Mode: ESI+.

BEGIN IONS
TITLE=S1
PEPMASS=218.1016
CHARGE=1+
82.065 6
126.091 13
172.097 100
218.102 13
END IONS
Ion C9H16NO5+, likely [M+H]+ of C9H15NO5; structure open. Class: Carboxylic acids and derivatives. RT 0.7 min.
Fragment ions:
m/z 218.102 precursor
m/z 172.097 C8H14NO3+ (CH2O2 lost)
m/z 126.091 C7H12NO+ (C2H4O4 lost)
m/z 82.065 C5H8N+

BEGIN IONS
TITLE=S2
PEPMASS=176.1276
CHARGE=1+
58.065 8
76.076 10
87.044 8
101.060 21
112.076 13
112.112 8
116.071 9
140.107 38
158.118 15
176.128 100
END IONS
Ion C8H18NO3+, likely [M+H]+ of C8H17NO3; structure open. RT 0.7 min.
Fragment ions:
m/z 176.128 precursor
m/z 158.118 C8H16NO2+ (H2O lost)
m/z 140.107 C8H14NO+ (2 H2O lost)
m/z 116.071 C5H10NO2+ (C3H8O lost)
m/z 112.112 C7H14N+ (CH2O2 + H2O lost)
m/z 112.076 C6H10NO+ (C2H8O2 lost)
m/z 101.060 C5H9O2+ (C3H9NO lost)
m/z 87.044 C4H7O2+ (C4H11NO lost)
m/z 76.076 C3H10NO+
m/z 58.065 C3H8N+
Structure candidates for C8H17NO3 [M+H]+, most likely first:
5-(3-hydroxypropylamino)pentanoic acid, O=C(O)CCCCNCCCO, p=0.26
something else, p=0.74

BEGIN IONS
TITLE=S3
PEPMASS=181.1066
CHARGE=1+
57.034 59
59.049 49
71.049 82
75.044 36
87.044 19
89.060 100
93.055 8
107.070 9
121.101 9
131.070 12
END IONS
Ion C7H17O5+, likely [M+H]+ of C7H16O5; structure open. RT 0.7 min.
Fragment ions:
m/z 131.070 C6H11O3+ (CH6O2 lost)
m/z 107.070 C4H11O3+ (C3H6O2 lost)
m/z 93.055 C3H9O3+ (C4H8O2 lost)
m/z 89.060 C4H9O2+ (C3H8O3 lost)
m/z 87.044 C4H7O2+ (C3H10O3 lost)
m/z 75.044 C3H7O2+
m/z 71.049 C4H7O+
m/z 59.049 C3H7O+
m/z 57.034 C3H5O+
Structure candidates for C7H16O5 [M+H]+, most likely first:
3-(2-hydroxy-3-methoxypropoxy)propane-1,2-diol, COCC(O)COCC(O)CO, p=0.07
3-[(2S)-3-hydroxy-2-methoxypropoxy]propane-1,2-diol, COC(CO)COCC(O)CO, p=0.04
something else, p=0.89

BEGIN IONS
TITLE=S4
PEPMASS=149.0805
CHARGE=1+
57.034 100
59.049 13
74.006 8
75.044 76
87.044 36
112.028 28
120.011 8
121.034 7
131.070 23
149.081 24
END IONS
The ion is C6H13O4+. RT 0.8 min.
Fragment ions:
m/z 149.081 precursor
m/z 131.070 C6H11O3+ (H2O lost)
m/z 87.044 C4H7O2+ (C2H6O2 lost)
m/z 75.044 C3H7O2+ (C3H6O2 lost)
m/z 59.049 C3H7O+ (C3H6O3 lost)
m/z 57.034 C3H5O+ (C3H8O3 lost)

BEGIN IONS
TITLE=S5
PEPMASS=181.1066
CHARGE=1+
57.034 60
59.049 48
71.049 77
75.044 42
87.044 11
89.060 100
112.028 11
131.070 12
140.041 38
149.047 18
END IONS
Ion C7H17O5+, likely [M+H]+ of C7H16O5; structure open. RT 0.8 min.
Fragment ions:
m/z 131.070 C6H11O3+ (CH6O2 lost)
m/z 89.060 C4H9O2+ (C3H8O3 lost)
m/z 87.044 C4H7O2+ (C3H10O3 lost)
m/z 75.044 C3H7O2+
m/z 71.049 C4H7O+
m/z 59.049 C3H7O+
m/z 57.034 C3H5O+
Structure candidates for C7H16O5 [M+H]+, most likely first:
3-(2-hydroxy-3-methoxypropoxy)propane-1,2-diol, COCC(O)COCC(O)CO, p=0.11
3-[(2S)-3-hydroxy-2-methoxypropoxy]propane-1,2-diol, COC(CO)COCC(O)CO, p=0.08
COCC(CO)OC(CO)CO (in silico), p=0.03
something else, p=0.78

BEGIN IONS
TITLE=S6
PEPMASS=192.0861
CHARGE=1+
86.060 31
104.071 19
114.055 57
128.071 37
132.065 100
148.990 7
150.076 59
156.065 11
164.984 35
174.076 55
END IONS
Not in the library, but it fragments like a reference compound (CC(=O)OCC(NC(C)C(=O)O)C(=O)O) offset by -27.9949 = -CO. Likely C7H13NO5, observed as [M+H]+. The scaffold is a hypothesis. RT 0.9 min.
Fragment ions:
m/z 174.076 C7H12NO4+ (H2O lost)
m/z 150.076 C5H12NO4+ (C2H2O lost)
m/z 132.065 C5H10NO3+ (C2H4O2 lost)
m/z 128.071 C6H10NO2+ (CH2O2 + H2O lost)
m/z 114.055 C5H8NO2+ (C2H6O3 lost)
m/z 104.071 C4H10NO2+ (C3H4O3 lost)
m/z 86.060 C4H8NO+

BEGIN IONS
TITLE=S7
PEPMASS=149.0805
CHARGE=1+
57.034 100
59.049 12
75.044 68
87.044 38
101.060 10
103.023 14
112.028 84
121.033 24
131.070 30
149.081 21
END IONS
The ion is C6H13O4+. RT 0.9 min.
Fragment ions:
m/z 149.081 precursor
m/z 131.070 C6H11O3+ (H2O lost)
m/z 101.060 C5H9O2+ (CH4O2 lost)
m/z 87.044 C4H7O2+ (C2H6O2 lost)
m/z 75.044 C3H7O2+ (C3H6O2 lost)
m/z 59.049 C3H7O+ (C3H6O3 lost)
m/z 57.034 C3H5O+ (C3H8O3 lost)

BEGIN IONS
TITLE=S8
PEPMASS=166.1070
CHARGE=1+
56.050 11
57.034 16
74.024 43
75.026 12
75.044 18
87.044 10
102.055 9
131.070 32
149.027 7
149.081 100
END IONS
The ion is C6H16NO4+. RT 0.9 min.
Fragment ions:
m/z 149.081 C6H13O4+ (NH3 lost)
m/z 131.070 C6H11O3+ (H2O + NH3 lost)
m/z 87.044 C4H7O2+ (C2H9NO2 lost)
m/z 75.044 C3H7O2+ (C3H9NO2 lost)
m/z 57.034 C3H5O+

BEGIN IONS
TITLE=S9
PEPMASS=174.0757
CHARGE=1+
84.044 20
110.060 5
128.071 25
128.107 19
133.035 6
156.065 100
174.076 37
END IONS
Ion C7H12NO4+, likely [M+H]+ of C7H11NO4; structure open. RT 1.0 min.
Fragment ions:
m/z 174.076 precursor
m/z 156.065 C7H10NO3+ (H2O lost)
m/z 128.071 C6H10NO2+ (CH2O2 lost)
m/z 110.060 C6H8NO+ (CH2O2 + H2O lost)
m/z 84.044 C4H6NO+ (C3H6O3 lost)
Structure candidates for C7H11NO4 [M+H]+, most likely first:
1-(2-hydroxyethyl)-5-oxopyrrolidine-2-carboxylic acid, O=C(O)C1CCC(=O)N1CCO, p=0.17
4-amino-5,6-dioxoheptanoic acid, CC(=O)C(=O)C(N)CCC(=O)O, p=0.04
CC(=O)C(=O)NCCCC(=O)O (in silico), p=0.03
something else, p=0.76

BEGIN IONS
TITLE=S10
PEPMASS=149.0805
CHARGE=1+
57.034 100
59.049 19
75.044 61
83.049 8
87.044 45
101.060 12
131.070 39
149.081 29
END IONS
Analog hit: Ethylene glycol diglycidyl ether | C(COCC1CO1)OCC1CO1 | [M+H]+ | delta -26.0157 | -C2H2. Likely C6H12O4, observed as [M+H]+. Reads as C2H2 fewer. Treat the relationship as a lead only. Possibly an in-source product of S8. RT 1.0 min.
Fragment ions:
m/z 149.081 precursor
m/z 131.070 C6H11O3+ (H2O lost)
m/z 101.060 C5H9O2+ (CH4O2 lost)
m/z 87.044 C4H7O2+ (C2H6O2 lost)
m/z 83.049 C5H7O+ (CH6O3 lost)
m/z 75.044 C3H7O2+ (C3H6O2 lost)
m/z 59.049 C3H7O+ (C3H6O3 lost)
m/z 57.034 C3H5O+ (C3H8O3 lost)

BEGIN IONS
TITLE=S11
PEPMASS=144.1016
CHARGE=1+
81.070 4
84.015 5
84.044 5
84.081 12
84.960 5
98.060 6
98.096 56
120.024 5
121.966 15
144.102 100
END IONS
The ion is C7H14NO2+. RT 1.0 min.
Fragment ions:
m/z 144.102 precursor
m/z 98.096 C6H12N+ (CH2O2 lost)
m/z 98.060 C5H8NO+ (C2H6O lost)
m/z 84.081 C5H10N+ (C2H4O2 lost)
m/z 84.044 C4H6NO+ (C3H8O lost)
m/z 81.070 C6H9+ (CH5NO2 lost)

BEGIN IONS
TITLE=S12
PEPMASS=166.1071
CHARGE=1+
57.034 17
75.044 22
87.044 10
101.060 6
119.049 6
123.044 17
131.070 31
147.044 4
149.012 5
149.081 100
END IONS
Ion C6H16NO4+, likely [M+NH4]+ of C6H12O4; structure open. RT 1.0 min.
Fragment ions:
m/z 149.081 C6H13O4+ (NH3 lost)
m/z 131.070 C6H11O3+ (H2O + NH3 lost)
m/z 101.060 C5H9O2+ (CH7NO2 lost)
m/z 87.044 C4H7O2+ (C2H9NO2 lost)
m/z 75.044 C3H7O2+ (C3H9NO2 lost)
m/z 57.034 C3H5O+
Structure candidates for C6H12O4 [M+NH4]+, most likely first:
Glycerol 1-propanoate, CCC(=O)OCC(O)CO, p=0.12
3-(oxiran-2-ylmethoxy)propane-1,2-diol, OCC(O)COCC1CO1, p=0.11
2-(2-hydroxyethyl)-1,3-dioxan-5-ol, OCCC1OCC(O)CO1, p=0.07
[5-(hydroxymethyl)-1,4-dioxan-2-yl]methanol, OCC1COC(CO)CO1, p=0.05
something else, p=0.65

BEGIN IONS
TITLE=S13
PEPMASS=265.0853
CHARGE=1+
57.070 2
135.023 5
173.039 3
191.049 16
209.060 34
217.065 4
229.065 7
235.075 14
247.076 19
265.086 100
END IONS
Level 4: C17H13O3+. RT 1.0 min.
Fragment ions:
m/z 265.086 precursor
m/z 247.076 C17H11O2+ (H2O lost)
m/z 235.075 C16H11O2+ (CH2O lost)
m/z 229.065 C17H9O+ (2 H2O lost)
m/z 217.065 C16H9O+ (CH4O2 lost)
m/z 209.060 C14H9O2+ (C3H4O lost)

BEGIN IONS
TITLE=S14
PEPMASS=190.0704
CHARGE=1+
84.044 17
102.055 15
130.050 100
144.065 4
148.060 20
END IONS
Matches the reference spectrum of N-acetyl-dl-glutamic acid. Formula C7H11NO5, ion [M+H]+, structure CC(=O)NC(CCC(=O)O)C(=O)O. A positional isomer or stereoisomer could give the same spectrum. Class: Organic acids and derivatives > Carboxylic acids and derivatives. RT 1.1 min.
Fragment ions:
m/z 148.060 C5H10NO4+ (C2H2O lost)
m/z 144.065 C6H10NO3+ (CH2O2 lost)
m/z 130.050 C5H8NO3+ (C2H4O2 lost)
m/z 102.055 C4H8NO2+ (C3H4O3 lost)
m/z 84.044 C4H6NO+

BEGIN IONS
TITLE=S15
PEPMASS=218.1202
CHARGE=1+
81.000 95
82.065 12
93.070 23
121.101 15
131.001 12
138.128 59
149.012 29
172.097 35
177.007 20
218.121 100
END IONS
Ion C10H20NO2S+, likely [M+H]+ of C10H19NO2S; structure open. Class: Sulfonyls. RT 1.1 min.
Fragment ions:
m/z 218.121 precursor
m/z 138.128 C9H16N+ (CH4O2S lost)
m/z 121.101 C9H13+ (CH7NO2S lost)
m/z 93.070 C7H9+
m/z 82.065 C5H8N+
m/z 81.000 CH5O2S+
Structure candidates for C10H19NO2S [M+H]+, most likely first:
9-methylsulfonylnonanenitrile, CS(=O)(=O)CCCCCCCCC#N, p=0.46
something else, p=0.54

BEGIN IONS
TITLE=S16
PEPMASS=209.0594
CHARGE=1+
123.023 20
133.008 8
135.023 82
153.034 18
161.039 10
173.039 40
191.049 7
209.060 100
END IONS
Level 4: C14H9O2+. Co-elutes with S13, which gives this ion as a fragment: possibly formed in the source. RT 1.1 min.

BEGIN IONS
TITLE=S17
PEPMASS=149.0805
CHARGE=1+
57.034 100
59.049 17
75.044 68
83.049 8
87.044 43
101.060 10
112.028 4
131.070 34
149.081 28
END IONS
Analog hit: Ethylene glycol diglycidyl ether | C(COCC1CO1)OCC1CO1 | [M+H]+ | delta -26.0157 | -C2H2. Formula C6H12O4, [M+H]+. Likely change: C2H2 fewer. The scaffold is a hypothesis. Possibly an in-source product of S12. RT 1.1 min.
Fragment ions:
m/z 149.081 precursor
m/z 131.070 C6H11O3+ (H2O lost)
m/z 101.060 C5H9O2+ (CH4O2 lost)
m/z 87.044 C4H7O2+ (C2H6O2 lost)
m/z 83.049 C5H7O+ (CH6O3 lost)
m/z 75.044 C3H7O2+ (C3H6O2 lost)
m/z 59.049 C3H7O+ (C3H6O3 lost)
m/z 57.034 C3H5O+ (C3H8O3 lost)

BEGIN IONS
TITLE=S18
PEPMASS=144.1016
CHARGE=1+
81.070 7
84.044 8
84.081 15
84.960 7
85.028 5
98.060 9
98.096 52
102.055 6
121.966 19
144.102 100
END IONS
The ion is C7H14NO2+. RT 1.1 min.
Fragment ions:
m/z 144.102 precursor
m/z 102.055 C4H8NO2+ (C3H6 lost)
m/z 98.096 C6H12N+ (CH2O2 lost)
m/z 98.060 C5H8NO+ (C2H6O lost)
m/z 85.028 C4H5O2+ (C3H9N lost)
m/z 84.081 C5H10N+ (C2H4O2 lost)
m/z 84.044 C4H6NO+ (C3H8O lost)
m/z 81.070 C6H9+ (CH5NO2 lost)

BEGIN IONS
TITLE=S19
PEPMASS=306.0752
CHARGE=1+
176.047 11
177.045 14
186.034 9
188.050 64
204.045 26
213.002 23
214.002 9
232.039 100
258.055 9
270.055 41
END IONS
Level 4: C18H11NO4 | [M+H]+. RT 1.1 min.
Fragment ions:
m/z 176.047 C10H8O3+•

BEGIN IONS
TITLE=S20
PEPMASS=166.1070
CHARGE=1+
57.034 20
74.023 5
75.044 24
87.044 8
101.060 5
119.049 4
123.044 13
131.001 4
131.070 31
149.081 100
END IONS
Ion C6H16NO4+, likely [M+NH4]+ of C6H12O4; structure open. RT 1.1 min.
Fragment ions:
m/z 149.081 C6H13O4+ (NH3 lost)
m/z 131.070 C6H11O3+ (H2O + NH3 lost)
m/z 101.060 C5H9O2+ (CH7NO2 lost)
m/z 87.044 C4H7O2+ (C2H9NO2 lost)
m/z 75.044 C3H7O2+ (C3H9NO2 lost)
m/z 57.034 C3H5O+
Structure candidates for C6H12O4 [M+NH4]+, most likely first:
Glycerol 1-propanoate, CCC(=O)OCC(O)CO, p=0.12
3-(oxiran-2-ylmethoxy)propane-1,2-diol, OCC(O)COCC1CO1, p=0.11
2-(2-hydroxyethyl)-1,3-dioxan-5-ol, OCCC1OCC(O)CO1, p=0.07
[5-(hydroxymethyl)-1,4-dioxan-2-yl]methanol, OCC1COC(CO)CO1, p=0.05
something else, p=0.65

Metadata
Organism or sample type: Gorilla gorilla
Instrument: Q Exactive
Preparation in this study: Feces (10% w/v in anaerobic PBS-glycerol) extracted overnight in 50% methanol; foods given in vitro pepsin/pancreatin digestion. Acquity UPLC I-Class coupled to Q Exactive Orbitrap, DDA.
Material: feces
Method: LC-MS/MS, Q Exactive, DDA
Extract: 50% methanol
Dataset: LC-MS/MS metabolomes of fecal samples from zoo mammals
Keywords: Feces
Repository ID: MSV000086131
